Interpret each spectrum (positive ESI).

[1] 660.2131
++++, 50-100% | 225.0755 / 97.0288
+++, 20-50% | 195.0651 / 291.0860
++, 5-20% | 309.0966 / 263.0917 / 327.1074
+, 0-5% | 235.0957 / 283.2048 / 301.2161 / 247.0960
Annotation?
Likely formula C28H34O17 ([M+NH4]+, ion C28H38NO17+). Class: Tannins. Elutes at 4.8 min.
Structure candidates for C28H34O17 [M+NH4]+, most likely first: COc1cc(C(=O)OCC2(O)COC(OC3C(Oc4ccc(O)c(C(=O)O)c4)OC(CO)C(O)C3O)C2O)cc(OC)c1OC (in silico) 14% | COc1cc(C(=O)O)ccc1OC1OC(CO)C(O)C(O)C1OC1OCC(O)(COC(=O)c2cc(OC)c(O)c(OC)c2)C1O 5% | none of these 81%
Annotated peaks: m/z 327.1074 C15H19O8+ | m/z 309.0966 C15H17O7+ | m/z 301.2161 C20H29O2+ | m/z 291.0860 C15H15O6+ | m/z 283.2048 C20H27O+ | m/z 263.0917 C14H15O5+ | m/z 235.0957 C13H15O4+ | m/z 225.0755 C11H13O5+ | m/z 195.0651 C10H11O4+ | m/z 97.0288 C5H5O2+

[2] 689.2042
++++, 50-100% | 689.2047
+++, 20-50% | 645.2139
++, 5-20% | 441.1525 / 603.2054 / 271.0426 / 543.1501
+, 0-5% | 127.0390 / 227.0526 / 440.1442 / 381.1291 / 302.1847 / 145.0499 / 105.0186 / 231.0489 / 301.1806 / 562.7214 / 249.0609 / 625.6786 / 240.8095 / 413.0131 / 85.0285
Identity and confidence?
Likely formula C31H38O16 ([M+Na]+, ion C31H38NaO16+). Elutes at 4.9 min.
Annotated peaks: m/z 689.2047 precursor | m/z 645.2139 C30H38NaO14+ | m/z 603.2054 C28H36NaO13+ | m/z 441.1525 C22H26NaO8+ | m/z 440.1442 C22H25NaO8+• | m/z 413.0131 C17H10NaO11+ | m/z 301.1806 C19H25O3+ | m/z 271.0426 C9H12NaO8+ | m/z 249.0609 C9H13O8+ | m/z 227.0526 C8H12NaO6+ | m/z 145.0499 C6H9O4+ | m/z 127.0390 C6H7O3+ | m/z 105.0186 C3H5O4+ | m/z 85.0285 C4H5O2+

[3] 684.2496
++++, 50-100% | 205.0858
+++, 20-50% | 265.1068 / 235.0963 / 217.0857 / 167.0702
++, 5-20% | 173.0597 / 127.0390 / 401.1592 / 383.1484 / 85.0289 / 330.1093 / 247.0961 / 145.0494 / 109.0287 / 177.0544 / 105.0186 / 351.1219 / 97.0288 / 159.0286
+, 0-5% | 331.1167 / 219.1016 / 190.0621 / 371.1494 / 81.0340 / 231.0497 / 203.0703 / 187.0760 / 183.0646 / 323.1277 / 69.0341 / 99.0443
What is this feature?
Likely formula C31H38O16 ([M+NH4]+, ion C31H42NO16+). Class: Lignan glycosides. Elutes at 4.9 min.
Structure candidates for C31H38O16 [M+NH4]+, most likely first: COc1cc(C2OCC3C(c4cc(OC)c(OC5OC(COC(=O)CC(=O)O)C(O)C(O)C5O)c(OC)c4)OCC23)cc(OC)c1O (in silico) 22% | none of these 78%
Annotated peaks: m/z 401.1592 C22H25O7+ | m/z 383.1484 C22H23O6+ | m/z 351.1219 C21H19O5+ | m/z 331.1167 C18H19O6+ | m/z 330.1093 C18H18O6+• | m/z 265.1068 C14H17O5+ | m/z 247.0961 C14H15O4+ | m/z 235.0963 C13H15O4+ | m/z 219.1016 C13H15O3+ | m/z 217.0857 C13H13O3+ | m/z 205.0858 C12H13O3+ | m/z 177.0544 C10H9O3+ | m/z 173.0597 C11H9O2+ | m/z 167.0702 C9H11O3+ | m/z 159.0286 C6H7O5+ | m/z 145.0494 C6H9O4+ | m/z 127.0390 C6H7O3+ | m/z 109.0287 C6H5O2+ | m/z 105.0186 C3H5O4+ | m/z 97.0288 C5H5O2+ | m/z 85.0289 C4H5O2+

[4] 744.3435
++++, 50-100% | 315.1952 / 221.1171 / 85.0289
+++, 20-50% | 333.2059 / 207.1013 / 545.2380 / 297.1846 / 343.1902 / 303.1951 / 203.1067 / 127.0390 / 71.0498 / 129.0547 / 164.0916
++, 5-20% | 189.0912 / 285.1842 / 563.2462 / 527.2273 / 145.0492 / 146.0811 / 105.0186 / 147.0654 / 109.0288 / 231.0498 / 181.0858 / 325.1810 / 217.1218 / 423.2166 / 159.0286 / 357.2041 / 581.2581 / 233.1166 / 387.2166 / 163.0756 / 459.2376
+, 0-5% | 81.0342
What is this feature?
Composition C35H54NO16+; not identified further. Class: Prenol lipids. Elutes at 4.8 min.
Annotated peaks: m/z 581.2581 C29H41O12+ | m/z 459.2376 C26H35O7+ | m/z 387.2166 C23H31O5+ | m/z 343.1902 C21H27O4+ | m/z 333.2059 C20H29O4+ | m/z 325.1810 C21H25O3+ | m/z 315.1952 C20H27O3+ | m/z 303.1951 C19H27O3+ | m/z 297.1846 C20H25O2+ | m/z 285.1842 C19H25O2+ | m/z 233.1166 C14H17O3+ | m/z 231.0498 C9H11O7+ | m/z 221.1171 C13H17O3+ | m/z 217.1218 C14H17O2+ | m/z 207.1013 C12H15O3+ | m/z 203.1067 C13H15O2+ | m/z 189.0912 C12H13O2+ | m/z 181.0858 C10H13O3+ | m/z 164.0916 C6H14NO4+ | m/z 163.0756 C10H11O2+ | m/z 159.0286 C6H7O5+ | m/z 147.0654 C6H11O4+ | m/z 145.0492 C6H9O4+ | m/z 129.0547 C6H9O3+ | m/z 127.0390 C6H7O3+ | m/z 109.0288 C6H5O2+ | m/z 105.0186 C3H5O4+ | m/z 85.0289 C4H5O2+ | m/z 81.0342 C5H5O+ | m/z 71.0498 C4H7O+

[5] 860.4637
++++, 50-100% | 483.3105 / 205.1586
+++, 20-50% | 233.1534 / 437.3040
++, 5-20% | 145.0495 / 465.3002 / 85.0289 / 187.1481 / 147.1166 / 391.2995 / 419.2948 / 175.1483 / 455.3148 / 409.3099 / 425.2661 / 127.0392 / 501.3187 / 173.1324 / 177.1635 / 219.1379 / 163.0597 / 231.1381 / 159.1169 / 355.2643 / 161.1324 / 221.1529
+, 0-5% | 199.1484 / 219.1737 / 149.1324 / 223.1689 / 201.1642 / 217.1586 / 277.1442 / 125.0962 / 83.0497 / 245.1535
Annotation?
Likely formula C42H66O17 ([M+NH4]+, ion C42H70NO17+). Elutes at 4.9 min.
Annotated peaks: m/z 483.3105 C30H43O5+ | m/z 465.3002 C30H41O4+ | m/z 455.3148 C29H43O4+ | m/z 437.3040 C29H41O3+ | m/z 419.2948 C29H39O2+ | m/z 409.3099 C28H41O2+ | m/z 391.2995 C28H39O+ | m/z 355.2643 C24H35O2+ | m/z 277.1442 C16H21O4+ | m/z 233.1534 C15H21O2+ | m/z 231.1381 C15H19O2+ | m/z 223.1689 C14H23O2+ | m/z 221.1529 C14H21O2+ | m/z 219.1737 C15H23O+ | m/z 219.1379 C14H19O2+ | m/z 217.1586 C15H21O+ | m/z 205.1586 C14H21O+ | m/z 201.1642 C15H21+ | m/z 199.1484 C15H19+ | m/z 187.1481 C14H19+ | m/z 177.1635 C13H21+ | m/z 175.1483 C13H19+ | m/z 173.1324 C13H17+ | m/z 163.0597 C6H11O5+ | m/z 161.1324 C12H17+ | m/z 159.1169 C12H15+ | m/z 149.1324 C11H17+ | m/z 147.1166 C11H15+ | m/z 145.0495 C6H9O4+ | m/z 127.0392 C6H7O3+ | m/z 125.0962 C8H13O+ | m/z 85.0289 C4H5O2+

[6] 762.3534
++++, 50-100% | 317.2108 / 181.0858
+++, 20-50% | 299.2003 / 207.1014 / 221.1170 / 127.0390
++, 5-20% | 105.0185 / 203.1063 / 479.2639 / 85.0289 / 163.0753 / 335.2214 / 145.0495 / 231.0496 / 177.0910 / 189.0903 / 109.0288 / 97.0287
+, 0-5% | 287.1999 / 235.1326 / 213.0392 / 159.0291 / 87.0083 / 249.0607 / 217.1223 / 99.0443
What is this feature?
Likely formula C35H52O17 ([M+NH4]+, ion C35H56NO17+). Class: Prenol lipids. Elutes at 4.7 min.
Annotated peaks: m/z 479.2639 C26H39O8+ | m/z 335.2214 C20H31O4+ | m/z 317.2108 C20H29O3+ | m/z 299.2003 C20H27O2+ | m/z 287.1999 C19H27O2+ | m/z 235.1326 C14H19O3+ | m/z 231.0496 C9H11O7+ | m/z 221.1170 C13H17O3+ | m/z 207.1014 C12H15O3+ | m/z 203.1063 C13H15O2+ | m/z 189.0903 C12H13O2+ | m/z 181.0858 C10H13O3+ | m/z 177.0910 C11H13O2+ | m/z 163.0753 C10H11O2+ | m/z 145.0495 C6H9O4+ | m/z 127.0390 C6H7O3+ | m/z 109.0288 C6H5O2+ | m/z 105.0185 C3H5O4+ | m/z 97.0287 C5H5O2+ | m/z 85.0289 C4H5O2+

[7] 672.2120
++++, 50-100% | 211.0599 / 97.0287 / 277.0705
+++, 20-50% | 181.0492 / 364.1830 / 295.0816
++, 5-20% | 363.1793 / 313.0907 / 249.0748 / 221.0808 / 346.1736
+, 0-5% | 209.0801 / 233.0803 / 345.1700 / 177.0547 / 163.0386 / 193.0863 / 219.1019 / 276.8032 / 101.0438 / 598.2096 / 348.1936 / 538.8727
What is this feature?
Likely formula C29H34O17 ([M+NH4]+, ion C29H38NO17+). Elutes at 4.7 min.
Structure candidates for C29H34O17 [M+NH4]+, most likely first: COc1cc(C(=O)OCC2(O)COC(OC3C(Oc4ccc(C=CC(=O)O)cc4O)OC(CO)C(O)C3O)C2O)cc(OC)c1O (in silico) 13% | none of these 87%
Annotated peaks: m/z 364.1830 C27H24O+• | m/z 363.1793 C20H27O6+ | m/z 313.0907 C14H17O8+ | m/z 295.0816 C14H15O7+ | m/z 277.0705 C14H13O6+ | m/z 249.0748 C13H13O5+ | m/z 233.0803 C13H13O4+ | m/z 221.0808 C12H13O4+ | m/z 211.0599 C10H11O5+ | m/z 209.0801 C11H13O4+ | m/z 181.0492 C9H9O4+ | m/z 97.0287 C5H5O2+

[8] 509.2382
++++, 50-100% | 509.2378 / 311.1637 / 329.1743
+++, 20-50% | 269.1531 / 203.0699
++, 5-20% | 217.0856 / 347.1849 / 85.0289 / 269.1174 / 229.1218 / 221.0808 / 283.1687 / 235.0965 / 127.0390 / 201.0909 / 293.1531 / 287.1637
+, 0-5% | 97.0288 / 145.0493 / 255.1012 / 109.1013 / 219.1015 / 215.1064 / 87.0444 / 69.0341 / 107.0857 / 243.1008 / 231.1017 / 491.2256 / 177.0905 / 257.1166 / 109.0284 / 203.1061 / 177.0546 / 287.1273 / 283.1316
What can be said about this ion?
Composition C26H37O10+; not identified further. Elutes at 4.7 min.
Annotated peaks: m/z 509.2378 precursor | m/z 491.2256 C26H35O9+ | m/z 347.1849 C20H27O5+ | m/z 329.1743 C20H25O4+ | m/z 311.1637 C20H23O3+ | m/z 287.1637 C18H23O3+ | m/z 283.1687 C19H23O2+ | m/z 269.1531 C18H21O2+ | m/z 269.1174 C17H17O3+ | m/z 255.1012 C16H15O3+ | m/z 243.1008 C15H15O3+ | m/z 235.0965 C13H15O4+ | m/z 231.1017 C14H15O3+ | m/z 229.1218 C15H17O2+ | m/z 221.0808 C12H13O4+ | m/z 219.1015 C13H15O3+ | m/z 217.0856 C13H13O3+ | m/z 215.1064 C14H15O2+ | m/z 203.0699 C12H11O3+ | m/z 201.0909 C13H13O2+ | m/z 177.0905 C11H13O2+ | m/z 145.0493 C6H9O4+ | m/z 127.0390 C6H7O3+ | m/z 109.1013 C8H13+ | m/z 107.0857 C8H11+ | m/z 97.0288 C5H5O2+ | m/z 87.0444 C4H7O2+ | m/z 85.0289 C4H5O2+ | m/z 69.0341 C4H5O+

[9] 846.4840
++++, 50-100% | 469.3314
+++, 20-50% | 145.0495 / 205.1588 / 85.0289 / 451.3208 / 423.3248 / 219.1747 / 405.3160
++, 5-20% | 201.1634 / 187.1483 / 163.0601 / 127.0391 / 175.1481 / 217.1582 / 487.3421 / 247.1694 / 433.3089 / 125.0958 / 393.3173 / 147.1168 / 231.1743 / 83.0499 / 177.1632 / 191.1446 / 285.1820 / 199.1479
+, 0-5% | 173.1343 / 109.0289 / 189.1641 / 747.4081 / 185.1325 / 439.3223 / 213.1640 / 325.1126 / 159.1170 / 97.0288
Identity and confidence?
Likely formula C42H68O16 ([M+NH4]+, ion C42H72NO16+). Class: Prenol lipids. Elutes at 4.8 min.
Annotated peaks: m/z 487.3421 C30H47O5+ | m/z 469.3314 C30H45O4+ | m/z 451.3208 C30H43O3+ | m/z 439.3223 C29H43O3+ | m/z 433.3089 C30H41O2+ | m/z 423.3248 C29H43O2+ | m/z 405.3160 C29H41O+ | m/z 393.3173 C28H41O+ | m/z 325.1126 C12H21O10+ | m/z 247.1694 C16H23O2+ | m/z 231.1743 C16H23O+ | m/z 219.1747 C15H23O+ | m/z 217.1582 C15H21O+ | m/z 213.1640 C16H21+ | m/z 205.1588 C14H21O+ | m/z 201.1634 C15H21+ | m/z 199.1479 C15H19+ | m/z 189.1641 C14H21+ | m/z 187.1483 C14H19+ | m/z 185.1325 C14H17+ | m/z 177.1632 C13H21+ | m/z 175.1481 C13H19+ | m/z 163.0601 C6H11O5+ | m/z 159.1170 C12H15+ | m/z 147.1168 C11H15+ | m/z 145.0495 C6H9O4+ | m/z 127.0391 C6H7O3+ | m/z 125.0958 C8H13O+ | m/z 109.0289 C6H5O2+ | m/z 97.0288 C5H5O2+ | m/z 85.0289 C4H5O2+ | m/z 83.0499 C5H7O+

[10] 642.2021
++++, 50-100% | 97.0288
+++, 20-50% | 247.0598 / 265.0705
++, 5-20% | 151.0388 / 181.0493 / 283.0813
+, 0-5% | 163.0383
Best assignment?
Likely formula C28H32O16 ([M+NH4]+, ion C28H36NO16+). Class: Tannins. Elutes at 4.7 min.
Annotated peaks: m/z 283.0813 C13H15O7+ | m/z 265.0705 C13H13O6+ | m/z 247.0598 C13H11O5+ | m/z 181.0493 C9H9O4+ | m/z 151.0388 C8H7O3+ | m/z 97.0288 C5H5O2+

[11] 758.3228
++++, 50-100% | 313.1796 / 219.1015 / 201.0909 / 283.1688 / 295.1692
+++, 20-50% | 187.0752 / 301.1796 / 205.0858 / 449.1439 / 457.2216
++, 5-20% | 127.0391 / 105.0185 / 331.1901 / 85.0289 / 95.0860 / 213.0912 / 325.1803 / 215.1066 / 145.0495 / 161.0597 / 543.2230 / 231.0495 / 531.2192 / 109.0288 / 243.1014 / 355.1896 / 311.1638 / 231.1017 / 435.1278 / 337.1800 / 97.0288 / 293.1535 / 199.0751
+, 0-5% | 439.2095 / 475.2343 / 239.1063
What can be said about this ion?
Likely formula C35H48O17 ([M+NH4]+, ion C35H52NO17+). Class: Prenol lipids. Elutes at 4.8 min.
Annotated peaks: m/z 475.2343 C26H35O8+ | m/z 457.2216 C26H33O7+ | m/z 449.1439 C22H25O10+ | m/z 435.1278 C21H23O10+ | m/z 355.1896 C22H27O4+ | m/z 337.1800 C22H25O3+ | m/z 331.1901 C20H27O4+ | m/z 325.1803 C21H25O3+ | m/z 313.1796 C20H25O3+ | m/z 311.1638 C20H23O3+ | m/z 301.1796 C19H25O3+ | m/z 295.1692 C20H23O2+ | m/z 293.1535 C20H21O2+ | m/z 283.1688 C19H23O2+ | m/z 243.1014 C15H15O3+ | m/z 239.1063 C16H15O2+ | m/z 231.1017 C14H15O3+ | m/z 231.0495 C9H11O7+ | m/z 219.1015 C13H15O3+ | m/z 215.1066 C14H15O2+ | m/z 213.0912 C14H13O2+ | m/z 205.0858 C12H13O3+ | m/z 201.0909 C13H13O2+ | m/z 199.0751 C13H11O2+ | m/z 187.0752 C12H11O2+ | m/z 161.0597 C10H9O2+ | m/z 145.0495 C6H9O4+ | m/z 127.0391 C6H7O3+ | m/z 109.0288 C6H5O2+ | m/z 105.0185 C3H5O4+ | m/z 97.0288 C5H5O2+ | m/z 95.0860 C7H11+ | m/z 85.0289 C4H5O2+

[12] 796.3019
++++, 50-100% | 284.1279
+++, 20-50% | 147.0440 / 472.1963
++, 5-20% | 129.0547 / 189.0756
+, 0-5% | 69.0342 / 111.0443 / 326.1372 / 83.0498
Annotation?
Likely formula C37H49NO18 ([M+H]+, ion C37H50NO18+). Elutes at 4.9 min.
Annotated peaks: m/z 472.1963 C25H30NO8+ | m/z 284.1279 C17H18NO3+ | m/z 189.0756 C8H13O5+ | m/z 147.0440 C9H7O2+ | m/z 129.0547 C6H9O3+ | m/z 69.0342 C4H5O+

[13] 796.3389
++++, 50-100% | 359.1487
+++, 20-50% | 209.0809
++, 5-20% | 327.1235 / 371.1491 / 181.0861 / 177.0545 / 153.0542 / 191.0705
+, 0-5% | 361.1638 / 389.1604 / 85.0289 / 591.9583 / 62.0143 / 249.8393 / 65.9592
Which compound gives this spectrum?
Likely formula C38H50O17 ([M+NH4]+, ion C38H54NO17+). Elutes at 4.7 min.
Annotated peaks: m/z 371.1491 C21H23O6+ | m/z 361.1638 C20H25O6+ | m/z 359.1487 C20H23O6+ | m/z 327.1235 C19H19O5+ | m/z 209.0809 C11H13O4+ | m/z 191.0705 C11H11O3+ | m/z 181.0861 C10H13O3+ | m/z 177.0545 C10H9O3+ | m/z 153.0542 C8H9O3+

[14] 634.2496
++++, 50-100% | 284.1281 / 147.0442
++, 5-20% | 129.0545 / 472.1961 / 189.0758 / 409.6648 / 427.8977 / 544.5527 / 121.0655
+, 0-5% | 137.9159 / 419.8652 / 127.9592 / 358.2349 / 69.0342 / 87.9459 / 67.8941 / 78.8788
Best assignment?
Likely formula C31H39NO13 ([M+H]+, ion C31H40NO13+). Class: Organooxygen compounds. Elutes at 4.9 min.
Annotated peaks: m/z 472.1961 C25H30NO8+ | m/z 284.1281 C17H18NO3+ | m/z 189.0758 C8H13O5+ | m/z 147.0442 C9H7O2+ | m/z 129.0545 C6H9O3+ | m/z 121.0655 C8H9O+ | m/z 69.0342 C4H5O+

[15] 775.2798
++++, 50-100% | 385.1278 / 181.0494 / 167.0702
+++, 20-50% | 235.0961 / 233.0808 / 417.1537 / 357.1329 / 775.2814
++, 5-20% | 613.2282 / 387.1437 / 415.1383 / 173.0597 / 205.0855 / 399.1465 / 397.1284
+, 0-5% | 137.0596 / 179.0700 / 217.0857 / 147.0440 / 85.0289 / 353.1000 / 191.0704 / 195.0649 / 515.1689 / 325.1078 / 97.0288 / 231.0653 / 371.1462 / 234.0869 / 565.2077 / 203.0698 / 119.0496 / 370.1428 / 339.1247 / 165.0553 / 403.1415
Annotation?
Composition C38H47O17+; not identified further. Class: Lignan glycosides. Elutes at 4.7 min.
Annotated peaks: m/z 775.2814 precursor | m/z 613.2282 C32H37O12+ | m/z 417.1537 C22H25O8+ | m/z 415.1383 C22H23O8+ | m/z 397.1284 C22H21O7+ | m/z 387.1437 C21H23O7+ | m/z 385.1278 C21H21O7+ | m/z 357.1329 C20H21O6+ | m/z 235.0961 C13H15O4+ | m/z 233.0808 C13H13O4+ | m/z 217.0857 C13H13O3+ | m/z 205.0855 C12H13O3+ | m/z 181.0494 C9H9O4+ | m/z 179.0700 C10H11O3+ | m/z 173.0597 C11H9O2+ | m/z 167.0702 C9H11O3+ | m/z 147.0440 C9H7O2+ | m/z 137.0596 C8H9O2+ | m/z 85.0289 C4H5O2+

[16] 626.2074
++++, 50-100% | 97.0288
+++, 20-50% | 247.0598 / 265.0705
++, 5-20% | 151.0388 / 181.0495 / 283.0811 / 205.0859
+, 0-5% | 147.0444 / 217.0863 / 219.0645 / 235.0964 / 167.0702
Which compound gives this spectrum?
Likely formula C28H32O15 ([M+NH4]+, ion C28H36NO15+). Elutes at 4.6 min.
Structure candidates for C28H32O15 [M+NH4]+, most likely first: COc1cc(C(=O)OCC2(O)COC(OC3C(Oc4ccc(C=CC(=O)O)cc4)OC(CO)C(O)C3O)C2O)ccc1O (in silico) 13% | none of these 87%
Annotated peaks: m/z 283.0811 C13H15O7+ | m/z 265.0705 C13H13O6+ | m/z 247.0598 C13H11O5+ | m/z 205.0859 C12H13O3+ | m/z 181.0495 C9H9O4+ | m/z 151.0388 C8H7O3+ | m/z 97.0288 C5H5O2+

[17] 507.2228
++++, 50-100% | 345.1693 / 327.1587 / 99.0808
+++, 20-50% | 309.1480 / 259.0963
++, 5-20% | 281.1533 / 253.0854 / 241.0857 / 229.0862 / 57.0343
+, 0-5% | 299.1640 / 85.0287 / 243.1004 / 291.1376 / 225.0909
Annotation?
Likely formula C26H34O10 ([M+H]+, ion C26H35O10+). Elutes at 4.8 min.
Annotated peaks: m/z 345.1693 C20H25O5+ | m/z 327.1587 C20H23O4+ | m/z 309.1480 C20H21O3+ | m/z 299.1640 C19H23O3+ | m/z 281.1533 C19H21O2+ | m/z 259.0963 C15H15O4+ | m/z 253.0854 C16H13O3+ | m/z 241.0857 C15H13O3+ | m/z 229.0862 C14H13O3+ | m/z 99.0808 C6H11O+ | m/z 57.0343 C3H5O+

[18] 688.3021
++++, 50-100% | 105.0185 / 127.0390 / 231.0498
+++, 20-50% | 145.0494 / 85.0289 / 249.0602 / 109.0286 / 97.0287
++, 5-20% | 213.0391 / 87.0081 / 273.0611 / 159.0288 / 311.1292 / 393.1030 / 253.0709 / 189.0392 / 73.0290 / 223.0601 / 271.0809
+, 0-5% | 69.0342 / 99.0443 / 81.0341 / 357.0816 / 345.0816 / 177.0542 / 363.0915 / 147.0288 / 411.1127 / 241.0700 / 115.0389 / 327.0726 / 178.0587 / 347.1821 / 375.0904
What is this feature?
Likely formula C28H46O18 ([M+NH4]+, ion C28H50NO18+). Elutes at 4.8 min.
Annotated peaks: m/z 393.1030 C15H21O12+ | m/z 357.0816 C15H17O10+ | m/z 311.1292 C19H19O4+ | m/z 273.0611 C11H13O8+ | m/z 271.0809 C12H15O7+ | m/z 253.0709 C12H13O6+ | m/z 249.0602 C9H13O8+ | m/z 231.0498 C9H11O7+ | m/z 223.0601 C11H11O5+ | m/z 213.0391 C9H9O6+ | m/z 189.0392 C7H9O6+ | m/z 159.0288 C6H7O5+ | m/z 145.0494 C6H9O4+ | m/z 127.0390 C6H7O3+ | m/z 109.0286 C6H5O2+ | m/z 105.0185 C3H5O4+ | m/z 99.0443 C5H7O2+ | m/z 97.0287 C5H5O2+ | m/z 87.0081 C3H3O3+ | m/z 85.0289 C4H5O2+ | m/z 81.0341 C5H5O+ | m/z 73.0290 C3H5O2+ | m/z 69.0342 C4H5O+

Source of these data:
Source: Teucrium scorodonia
Mass spectrometer: Orbitrap Fusion
Material: stem
Setting: botanical garden, adult live plants
Title: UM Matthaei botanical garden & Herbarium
Keywords: Plant peptides
